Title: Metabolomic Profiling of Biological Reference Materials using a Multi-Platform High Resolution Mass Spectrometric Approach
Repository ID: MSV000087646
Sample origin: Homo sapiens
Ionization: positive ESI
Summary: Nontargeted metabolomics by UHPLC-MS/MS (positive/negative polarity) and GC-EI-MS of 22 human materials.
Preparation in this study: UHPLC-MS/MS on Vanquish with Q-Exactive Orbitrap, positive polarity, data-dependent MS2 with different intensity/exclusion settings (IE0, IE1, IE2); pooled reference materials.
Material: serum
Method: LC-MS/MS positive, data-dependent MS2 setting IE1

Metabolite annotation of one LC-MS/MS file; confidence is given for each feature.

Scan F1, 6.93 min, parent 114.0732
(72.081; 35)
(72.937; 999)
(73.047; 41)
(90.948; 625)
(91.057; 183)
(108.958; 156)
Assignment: Unknown.

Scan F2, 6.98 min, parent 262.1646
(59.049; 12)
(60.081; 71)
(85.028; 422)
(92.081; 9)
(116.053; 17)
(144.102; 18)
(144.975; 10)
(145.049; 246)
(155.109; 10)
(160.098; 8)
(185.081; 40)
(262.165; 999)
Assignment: Lipid: CAR 5:0;O (C12H23NO5, [M+H]+). The places of the oxygens and of any double bond are not determined.
Peaks: 60.081 C3H10N+; 85.028 C4H5O2+ loss of C8H19NO3; 144.102 C7H14NO2+ loss of C5H10O3; 145.049 C6H9O4+ loss of C6H15NO; 185.081 C9H13O4+ loss of C3H11NO; 262.165 precursor

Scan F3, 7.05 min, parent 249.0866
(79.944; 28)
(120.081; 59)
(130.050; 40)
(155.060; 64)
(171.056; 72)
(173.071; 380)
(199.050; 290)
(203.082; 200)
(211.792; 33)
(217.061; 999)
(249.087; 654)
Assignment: C12H13N2O4+; most likely C12H12N2O4 as [M+H]+. No structure assigned. Estimated probability 0.90.
Ranked candidates for C12H12N2O4 [M+H]+: COCC(=CC(=O)O)c1ccc2[nH]c(=O)[nH]c2c1, p=11%; something else, p=89%
Peaks: 120.081 C8H10N+ loss of C4H3NO4; 155.060 C10H7N2+ loss of C2H6O4; 171.056 C10H7N2O+ loss of C2H6O3; 173.071 C10H9N2O+ loss of C2H4O3; 199.050 C11H7N2O2+ loss of CH6O2; 203.082 C11H11N2O2+ loss of CH2O2; 217.061 C11H9N2O3+ loss of CH4O; 249.087 precursor

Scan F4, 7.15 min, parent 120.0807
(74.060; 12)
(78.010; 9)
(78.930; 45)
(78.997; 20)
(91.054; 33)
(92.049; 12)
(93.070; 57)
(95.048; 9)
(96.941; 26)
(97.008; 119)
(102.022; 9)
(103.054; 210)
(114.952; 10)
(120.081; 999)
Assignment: The ion is C8H10N+. Estimated probability 1.00.
Peaks: 91.054 C7H7+ loss of CH3N; 92.049 C6H6N+ loss of C2H4; 93.070 C7H9+ loss of HCN; 103.054 C8H7+ loss of NH3; 120.081 precursor

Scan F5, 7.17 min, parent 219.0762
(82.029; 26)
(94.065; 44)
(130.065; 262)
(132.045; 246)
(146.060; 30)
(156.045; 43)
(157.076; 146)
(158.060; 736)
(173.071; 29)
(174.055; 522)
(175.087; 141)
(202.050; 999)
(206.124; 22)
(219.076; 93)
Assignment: C11H11N2O3+; most likely C11H10N2O3 as [M+H]+. No structure assigned. Estimated probability 0.91.
Ranked candidates for C11H10N2O3 [M+H]+: 2-amino-3-(2-oxoindol-3-yl)propanoic acid, NC(CC1=c2ccccc2=NC1=O)C(=O)O, p=11%; 2-amino-2-(4-oxo-1H-quinolin-3-yl)acetic acid, NC(C(=O)O)c1c[nH]c2ccccc2c1=O, p=5%; 2-amino-3-(1H-indol-3-yl)-3-oxopropanoic acid, NC(C(=O)O)C(=O)c1c[nH]c2ccccc12, p=4%; something else, p=80%
Peaks: 94.065 C6H8N+ loss of C5H3NO3; 130.065 C9H8N+ loss of C2H3NO3; 132.045 C8H6NO+ loss of C3H5NO2; 156.045 C10H6NO+ loss of CH5NO2; 157.076 C10H9N2+ loss of CH2O3; 158.060 C10H8NO+ loss of CH3NO2; 174.055 C10H8NO2+ loss of CH3NO; 175.087 C10H11N2O+ loss of CO2; 202.050 C11H8NO3+ loss of NH3; 219.076 precursor

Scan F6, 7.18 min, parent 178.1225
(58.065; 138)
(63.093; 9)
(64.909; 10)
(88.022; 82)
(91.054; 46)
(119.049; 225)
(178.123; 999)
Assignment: The ion is C11H16NO+. Estimated probability 1.00.
Ranked candidates for C11H16NO [M]+: (3-formylphenyl)methyl-trimethylazanium, C[N+](C)(C)Cc1cccc(C=O)c1, p=34%; (2-formylphenyl)methyl-trimethylazanium, C[N+](C)(C)Cc1ccccc1C=O, p=27%; trimethyl(phenacyl)azanium, C[N+](C)(C)CC(=O)c1ccccc1, p=16%; (4-formylphenyl)methyl-trimethylazanium, C[N+](C)(C)Cc1ccc(C=O)cc1, p=4%; something else, p=19%
Peaks: 58.065 C3H8N+ loss of C8H8O; 91.054 C7H7+ loss of C4H9NO; 119.049 C8H7O+ loss of C3H9N; 178.123 precursor

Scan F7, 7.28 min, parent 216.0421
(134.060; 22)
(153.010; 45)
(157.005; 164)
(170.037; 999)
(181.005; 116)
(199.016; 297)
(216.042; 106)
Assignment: Neutral formula C9H10ClNO3 ([M+H]+); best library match 3-Chlorotyrosine, SMILES NC(Cc1ccc(O)c(Cl)c1)C(=O)O. Class: Organic acids and derivatives > Carboxylic acids and derivatives.
Peaks: 134.060 C8H8NO+ loss of CH3ClO2; 153.010 C8H6ClO+ loss of CH5NO2; 157.005 C7H6ClO2+ loss of C2H5NO; 170.037 C8H9ClNO+ loss of CH2O2; 181.005 C9H6ClO2+ loss of H2O + NH3; 199.016 C9H8ClO3+ loss of NH3; 216.042 precursor

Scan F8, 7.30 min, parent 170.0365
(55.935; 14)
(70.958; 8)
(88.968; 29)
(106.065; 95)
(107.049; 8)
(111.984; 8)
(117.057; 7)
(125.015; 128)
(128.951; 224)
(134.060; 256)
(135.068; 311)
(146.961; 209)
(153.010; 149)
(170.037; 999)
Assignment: The ion is C8H9ClNO+. May be an in-source fragment. Estimated probability 1.00.
Peaks: 106.065 C7H8N+ loss of CHClO; 125.015 C7H6Cl+ loss of CH3NO; 134.060 C8H8NO+ loss of HCl; 135.068 C8H9NO+•; 153.010 C8H6ClO+ loss of NH3; 170.037 precursor

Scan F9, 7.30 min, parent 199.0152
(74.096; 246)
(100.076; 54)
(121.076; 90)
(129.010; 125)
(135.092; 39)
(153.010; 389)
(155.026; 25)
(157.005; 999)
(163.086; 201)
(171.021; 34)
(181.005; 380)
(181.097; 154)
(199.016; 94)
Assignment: The ion is C9H8ClO3+. Estimated probability 1.00.
Peaks: 129.010 C6H6ClO+ loss of C3H2O2; 153.010 C8H6ClO+ loss of CH2O2; 157.005 C7H6ClO2+ loss of C2H2O; 181.005 C9H6ClO2+ loss of H2O; 199.016 precursor

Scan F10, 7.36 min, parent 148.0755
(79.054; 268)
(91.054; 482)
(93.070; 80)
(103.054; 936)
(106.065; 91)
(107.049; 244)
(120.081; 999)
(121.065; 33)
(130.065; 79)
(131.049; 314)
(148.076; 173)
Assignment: The ion is C9H10NO+. Estimated probability 1.00.
Peaks: 79.054 C6H7+ loss of C3H3NO; 91.054 C7H7+ loss of C2H3NO; 93.070 C7H9+ loss of C2HNO; 103.054 C8H7+ loss of CH3NO; 106.065 C7H8N+ loss of C2H2O; 107.049 C7H7O+ loss of C2H3N; 120.081 C8H10N+ loss of CO; 130.065 C9H8N+ loss of H2O; 131.049 C9H7O+ loss of NH3; 148.076 precursor

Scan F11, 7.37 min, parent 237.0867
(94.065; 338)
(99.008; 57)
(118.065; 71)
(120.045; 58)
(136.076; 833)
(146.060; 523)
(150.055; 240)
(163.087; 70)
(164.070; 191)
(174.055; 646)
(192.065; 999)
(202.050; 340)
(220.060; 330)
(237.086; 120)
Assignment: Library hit: Formylkynurenine; C11H12N2O4; [M+H]+; NC(CC(=O)c1ccccc1NC=O)C(=O)O. No standard was run, so an isomer is possible. Class: Organooxygen compounds.
Peaks: 94.065 C6H8N+ loss of C5H5NO4; 99.008 C4H3O3+ loss of C7H10N2O; 118.065 C8H8N+ loss of C3H5NO4; 120.045 C7H6NO+ (piece *c1ccccc1NC=O); 136.076 C8H10NO+ loss of C3H3NO3; 146.060 C9H8NO+ loss of C2H5NO3; 150.055 C8H8NO2+ (piece *C(=O)c1ccccc1NC=O); 163.087 C9H11N2O+ loss of C2H2O3; 164.070 C9H10NO2+ (piece *CC(=O)c1ccccc1NC=O); 174.055 C10H8NO2+ loss of CH5NO2; 192.065 C10H10NO3+ loss of CH3NO; 202.050 C11H8NO3+ loss of H2O + NH3; 220.060 C11H10NO4+ loss of NH3; 237.086 precursor

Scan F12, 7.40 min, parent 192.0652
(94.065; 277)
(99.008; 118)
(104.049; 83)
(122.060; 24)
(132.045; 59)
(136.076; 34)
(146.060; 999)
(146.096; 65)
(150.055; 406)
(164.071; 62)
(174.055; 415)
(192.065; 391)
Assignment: The ion is C10H10NO3+. Estimated probability 1.00.
Peaks: 94.065 C6H8N+ loss of C4H2O3; 99.008 C4H3O3+ loss of C6H7N; 104.049 C7H6N+ loss of C3H4O3; 132.045 C8H6NO+ loss of C2H4O2; 146.060 C9H8NO+ loss of CH2O2; 150.055 C8H8NO2+ loss of C2H2O; 164.071 C9H10NO2+ loss of CO; 174.055 C10H8NO2+ loss of H2O; 192.065 precursor

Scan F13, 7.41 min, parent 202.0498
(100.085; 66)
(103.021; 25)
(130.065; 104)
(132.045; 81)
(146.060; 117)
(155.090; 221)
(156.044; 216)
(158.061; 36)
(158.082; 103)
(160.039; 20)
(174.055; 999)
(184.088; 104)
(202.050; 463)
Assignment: The ion is C11H8NO3+. May be an in-source fragment. Estimated probability 1.00.
Peaks: 130.065 C9H8N+ loss of C2O3; 132.045 C8H6NO+ loss of C3H2O2; 146.060 C9H8NO+ loss of C2O2; 156.044 C10H6NO+ loss of CH2O2; 174.055 C10H8NO2+ loss of CO; 202.050 precursor

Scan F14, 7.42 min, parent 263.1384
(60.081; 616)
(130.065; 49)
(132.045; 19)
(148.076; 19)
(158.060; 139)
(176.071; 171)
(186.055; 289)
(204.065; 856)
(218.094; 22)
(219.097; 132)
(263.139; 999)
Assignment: The ion is C14H19N2O3+. Estimated probability 1.00.
Ranked candidates for C14H18N2O3 [M]+: C[N+](C)(C)C(Cc1c[nH]c2ccc(O)cc12)C(=O)[O-], p=30%; something else, p=70%
Peaks: 60.081 C3H10N+; 130.065 C9H8N+ loss of C5H11NO3; 158.060 C10H8NO+ loss of C4H11NO2; 176.071 C10H10NO2+ loss of C4H9NO; 186.055 C11H8NO2+ loss of C3H11NO; 204.065 C11H10NO3+ loss of C3H9N; 263.139 precursor

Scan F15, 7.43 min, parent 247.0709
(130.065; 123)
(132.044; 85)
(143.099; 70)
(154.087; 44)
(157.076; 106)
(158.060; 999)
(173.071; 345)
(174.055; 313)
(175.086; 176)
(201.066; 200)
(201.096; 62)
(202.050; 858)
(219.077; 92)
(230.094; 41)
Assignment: C12H11N2O4+; most likely C12H10N2O4 as [M+H]+. No structure assigned. Estimated probability 0.85.
Ranked candidates for C12H10N2O4 [M+H]+: O=C1NC2(C(=O)O)CCC(=O)N2c2ccccc21, p=15%; something else, p=85%
Peaks: 130.065 C9H8N+ loss of C3H3NO4; 132.044 C8H6NO+ loss of C4H5NO3; 157.076 C10H9N2+ loss of C2H2O4; 158.060 C10H8NO+ loss of C2H3NO3; 173.071 C10H9N2O+ loss of C2H2O3; 174.055 C10H8NO2+ loss of C2H3NO2; 175.086 C10H11N2O+ loss of C2O3; 201.066 C11H9N2O2+ loss of CH2O2; 202.050 C11H8NO3+ loss of CH3NO; 219.077 C11H11N2O3+ loss of CO

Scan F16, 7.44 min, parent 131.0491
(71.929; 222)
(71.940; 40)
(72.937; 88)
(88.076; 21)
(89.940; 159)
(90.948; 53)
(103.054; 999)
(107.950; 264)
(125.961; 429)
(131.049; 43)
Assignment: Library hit: Cinnamic acid; C9H8O2; [M+H-H2O]+; O=C(O)C=Cc1ccccc1. Class: Phenylpropanoids and polyketides / Cinnamic acids and derivatives.
Peaks: 103.054 C8H7+ loss of CO; 131.049 precursor

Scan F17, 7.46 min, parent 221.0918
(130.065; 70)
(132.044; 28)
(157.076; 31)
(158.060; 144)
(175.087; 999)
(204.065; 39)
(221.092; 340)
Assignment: C11H13N2O3+; most likely C11H12N2O3 as [M+H]+. No structure assigned. Class: Indoles and derivatives. Estimated probability 0.97.
Ranked candidates for C11H12N2O3 [M+H]+: Oxindolylalanine, NC(CC1C(=O)Nc2ccccc21)C(=O)O, p=59%; O=C(O)C1CC2c3ccccc3NOC2N1, p=4%; 2-(3-amino-2-oxo-3,4-dihydro-1H-quinolin-4-yl)acetic acid, NC1C(=O)Nc2ccccc2C1CC(=O)O, p=4%; O=C(O)C1CC2(O)c3ccccc3NC2N1, p=3%; something else, p=30%
Peaks: 130.065 C9H8N+ loss of C2H5NO3; 158.060 C10H8NO+ loss of CH5NO2; 175.087 C10H11N2O+ loss of CH2O2; 221.092 precursor

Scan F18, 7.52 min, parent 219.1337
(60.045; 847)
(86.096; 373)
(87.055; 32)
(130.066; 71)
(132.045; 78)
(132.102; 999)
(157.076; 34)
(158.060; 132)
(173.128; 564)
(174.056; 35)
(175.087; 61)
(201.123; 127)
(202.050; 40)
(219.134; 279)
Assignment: C9H18N2O4, seen as [M+H]+. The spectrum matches Serylleucine, CC(C)CC(NC(=O)C(N)CO)C(=O)O (MSI level 2). Stereochemistry is not determined. Belongs to Carboxylic acids and derivatives.
Peaks: 60.045 C2H6NO+ loss of C7H13NO3; 86.096 C5H12N+ loss of C4H7NO4; 87.055 C3H7N2O+ loss of C6H12O3; 132.102 C6H14NO2+ loss of C3H5NO2; 173.128 C8H17N2O2+ loss of CH2O2; 201.123 C9H17N2O3+ loss of H2O; 219.134 precursor

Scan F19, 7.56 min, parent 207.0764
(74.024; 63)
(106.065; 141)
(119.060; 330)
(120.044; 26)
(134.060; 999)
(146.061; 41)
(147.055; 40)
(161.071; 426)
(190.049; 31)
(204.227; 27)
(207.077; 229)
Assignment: C10H11N2O3+; most likely C10H10N2O3 as [M+H]+. No structure assigned. Estimated probability 0.87.
Ranked candidates for C10H10N2O3 [M+H]+: 2-amino-3-(2,1-benzoxazol-3-yl)propanoic acid, NC(Cc1onc2ccccc12)C(=O)O, p=50%; something else, p=50%
Peaks: 74.024 C2H4NO2+ loss of C8H7NO; 106.065 C7H8N+ loss of C3H3NO3; 119.060 C7H7N2+ loss of C3H4O3; 134.060 C8H8NO+ loss of C2H3NO2; 146.061 C9H8NO+ loss of CH3NO2; 161.071 C9H9N2O+ loss of CH2O2; 207.077 precursor

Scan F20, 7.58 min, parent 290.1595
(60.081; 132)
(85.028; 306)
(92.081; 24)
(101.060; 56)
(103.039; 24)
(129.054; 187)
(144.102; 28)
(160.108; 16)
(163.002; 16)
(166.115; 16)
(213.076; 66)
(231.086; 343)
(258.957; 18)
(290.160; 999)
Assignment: Fragments are those of a acylcarnitine. Mass fits CAR 6:1;O2, C13H23NO6, as [M+H]+.
Peaks: 60.081 C3H10N+; 85.028 C4H5O2+; 101.060 C5H9O2+ loss of C8H15NO4; 103.039 C4H7O3+ loss of C9H17NO3; 129.054 C6H9O3+ loss of C7H15NO3; 144.102 C7H14NO2+ loss of C6H10O4; 213.076 C10H13O5+ loss of C3H11NO; 231.086 C10H15O6+ loss of C3H9N; 290.160 precursor
